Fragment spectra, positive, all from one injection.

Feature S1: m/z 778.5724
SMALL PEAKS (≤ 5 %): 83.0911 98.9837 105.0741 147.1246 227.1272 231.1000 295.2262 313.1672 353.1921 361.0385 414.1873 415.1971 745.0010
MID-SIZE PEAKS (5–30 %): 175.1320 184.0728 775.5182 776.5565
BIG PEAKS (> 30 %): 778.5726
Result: Level 4: C45H81NO7P+. RT = 495 s.
Annotated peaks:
98.9837: H4O4P+
175.1320: C9H19O3+
184.0728: C5H15NO4P+
227.1272: C12H19O4+
231.1000: C7H20O6P+
295.2262: C18H31O3+
313.1672: C19H23NO3+•
353.1921: C26H25O+
778.5726: C45H81NO7P+ (precursor)

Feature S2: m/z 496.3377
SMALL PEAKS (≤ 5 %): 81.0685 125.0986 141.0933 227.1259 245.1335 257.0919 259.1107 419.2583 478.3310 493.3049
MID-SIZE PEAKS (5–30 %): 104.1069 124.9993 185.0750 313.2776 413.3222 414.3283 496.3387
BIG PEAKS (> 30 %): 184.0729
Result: Level 3: LPC 16:0 | C24H50NO7P | [M+H]+. RT = 381 s.
Annotated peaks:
104.1069: C5H14NO+
124.9993: C2H6O4P+
184.0729: C5H15NO4P+
419.2583: C21H40O6P+
496.3387: C24H51NO7P+ (precursor)

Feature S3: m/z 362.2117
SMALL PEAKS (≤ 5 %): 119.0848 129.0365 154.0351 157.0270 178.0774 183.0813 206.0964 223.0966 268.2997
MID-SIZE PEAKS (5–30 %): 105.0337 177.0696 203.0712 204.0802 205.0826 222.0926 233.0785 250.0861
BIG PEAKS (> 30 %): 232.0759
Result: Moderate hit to Octocrylene, CCCCC(CC)COC(=O)C(C#N)=C(c1ccccc1)c1ccccc1; C24H27NO2 as [M+H]+. The formula is firmer than the structure. Compound class: Benzenoids > Benzene and substituted derivatives. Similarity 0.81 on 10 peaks. RT = 433 s.
Annotated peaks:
105.0337: C7H5O+
177.0696: C14H9+
204.0802: C15H10N+
206.0964: C15H12N+
232.0759: C16H10NO+
250.0861: C16H12NO2+

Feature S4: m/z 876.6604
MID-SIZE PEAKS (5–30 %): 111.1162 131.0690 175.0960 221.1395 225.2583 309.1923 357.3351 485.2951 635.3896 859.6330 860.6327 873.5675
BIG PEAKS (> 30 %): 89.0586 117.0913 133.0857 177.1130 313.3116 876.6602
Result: Composition C44H94NO15+; not identified further. RT = 460 s.
Annotated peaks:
111.1162: C8H15+
117.0913: C6H13O2+
133.0857: C6H13O3+
175.0960: C8H15O4+
177.1130: C8H17O4+
221.1395: C10H21O5+
225.2583: C16H33+
309.1923: C14H29O7+
313.3116: C20H41O2+
357.3351: C22H45O3+
859.6330: C44H91O15+
860.6327: C43H90NO15+
876.6602: C44H94NO15+ (precursor)

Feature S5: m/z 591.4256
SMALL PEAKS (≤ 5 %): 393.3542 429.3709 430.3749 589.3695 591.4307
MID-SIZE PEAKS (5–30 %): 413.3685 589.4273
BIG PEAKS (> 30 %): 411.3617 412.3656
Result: C35H59O7+; most likely C35H58O7 as [M+H]+. No structure assigned. RT = 432 s.
Annotated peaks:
411.3617: C29H47O+
429.3709: C29H49O2+
Chance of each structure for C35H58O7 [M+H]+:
CCC(CCC(C)C1CCC2C3C(=O)C=C4CC(OC5OC(CO)C(O)C(O)C5O)CCC4(C)C3CCC12C)C(C)C, p=0.47
something else, p=0.53

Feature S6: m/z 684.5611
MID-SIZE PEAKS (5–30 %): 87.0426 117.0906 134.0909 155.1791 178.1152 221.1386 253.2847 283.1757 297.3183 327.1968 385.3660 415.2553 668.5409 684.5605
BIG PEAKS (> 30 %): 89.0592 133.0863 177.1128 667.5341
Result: Level 3: related to the [M+NH4]+ ion of Polidocanol, CCCCCCCCCCCCOCCOCCOCCOCCOCCOCCOCCOCCOCCO, with +C6H12 (+84.0939 Da). That gives C36H74O10 ([M+NH4]+). The formula is firmer than the structure. RT = 495 s.
Annotated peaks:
117.0906: C6H13O2+
155.1791: C11H23+
283.1757: C12H27O7+
415.2553: C18H39O10+
667.5341: C36H75O10+
684.5605: C36H78NO10+ (precursor)

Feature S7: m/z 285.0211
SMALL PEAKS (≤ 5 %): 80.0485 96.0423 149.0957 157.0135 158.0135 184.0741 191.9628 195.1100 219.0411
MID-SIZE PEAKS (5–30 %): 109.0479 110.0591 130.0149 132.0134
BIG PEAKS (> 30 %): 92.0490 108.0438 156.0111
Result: Level 3: C10H9ClN4O2S | [M+H]+ | Sulfachloropyridazine or isomer | Nc1ccc(S(=O)(=O)Nc2ccc(Cl)nn2)cc1. Compound class: Benzenoids / Benzene and substituted derivatives. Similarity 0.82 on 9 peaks. RT = 163 s.
Annotated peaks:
80.0485: C5H6N+
92.0490: C6H6N+
108.0438: C6H6NO+
156.0111: C6H6NO2S+

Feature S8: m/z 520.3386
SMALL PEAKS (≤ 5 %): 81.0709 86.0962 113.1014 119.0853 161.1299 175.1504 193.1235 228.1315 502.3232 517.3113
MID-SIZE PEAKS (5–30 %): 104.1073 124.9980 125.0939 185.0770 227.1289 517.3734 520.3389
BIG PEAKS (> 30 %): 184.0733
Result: Level 3: LPC 18:2 | C26H50NO7P | [M+H]+. RT = 360 s.
Annotated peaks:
86.0962: C5H12N+
104.1073: C5H14NO+
184.0733: C5H15NO4P+
227.1289: C12H19O4+
520.3389: C26H51NO7P+ (precursor)

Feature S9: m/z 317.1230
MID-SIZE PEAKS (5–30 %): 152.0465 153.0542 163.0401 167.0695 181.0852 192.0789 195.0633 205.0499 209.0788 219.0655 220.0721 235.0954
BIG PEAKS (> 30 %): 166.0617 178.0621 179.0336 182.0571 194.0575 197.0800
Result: C14H21O8+; most likely C14H20O8 as [M+H]+. No structure assigned. RT = 136 s.
Annotated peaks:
152.0465: C8H8O3+•
153.0542: C8H9O3+
163.0401: C9H7O3+
166.0617: C9H10O3+•
167.0695: C9H11O3+
178.0621: C10H10O3+•
181.0852: C10H13O3+
182.0571: C9H10O4+•
192.0789: C11H12O3+•
194.0575: C10H10O4+•
197.0800: C10H13O4+
205.0499: C11H9O4+
219.0655: C12H11O4+
220.0721: C12H12O4+•
235.0954: C13H15O4+

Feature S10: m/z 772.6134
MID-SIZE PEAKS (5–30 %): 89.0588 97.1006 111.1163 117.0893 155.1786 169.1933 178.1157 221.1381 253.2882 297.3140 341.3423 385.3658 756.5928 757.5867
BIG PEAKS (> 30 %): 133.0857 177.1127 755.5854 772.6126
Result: C40H86NO12+; most likely C40H82O12 as [M+NH4]+. No structure assigned. Likely class: Organooxygen compounds. RT = 493 s.
Annotated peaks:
89.0588: C4H9O2+
97.1006: C7H13+
111.1163: C8H15+
133.0857: C6H13O3+
155.1786: C11H23+
177.1127: C8H17O4+
221.1381: C10H21O5+
253.2882: C18H37+
297.3140: C20H41O+
341.3423: C22H45O2+
385.3658: C24H49O3+
755.5854: C40H83O12+
772.6126: C40H86NO12+ (precursor)
Chance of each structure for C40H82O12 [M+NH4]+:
CCCCCCCCCCCCCCCCCCOCCOCCOCCOCCOCCOCCOCCOCCOCCOCCOCCO, p=0.45
something else, p=0.55

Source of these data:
Species: Homo sapiens
Acquired on: maXis
Study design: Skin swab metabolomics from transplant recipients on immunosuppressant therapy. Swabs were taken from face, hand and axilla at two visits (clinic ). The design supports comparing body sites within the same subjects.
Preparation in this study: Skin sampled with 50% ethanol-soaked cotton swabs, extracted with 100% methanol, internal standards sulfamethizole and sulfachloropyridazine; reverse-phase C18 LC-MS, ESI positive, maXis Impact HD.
Sample metadata: extract: methanol 100%; time: lab visit; clinical group: transplant recipients, chronic illness; method: reverse phase C18, ESI positive, maXis Impact HD; treatment: immunosuppressant therapy after organ transplant; side: Right; material: hand skin swab
Data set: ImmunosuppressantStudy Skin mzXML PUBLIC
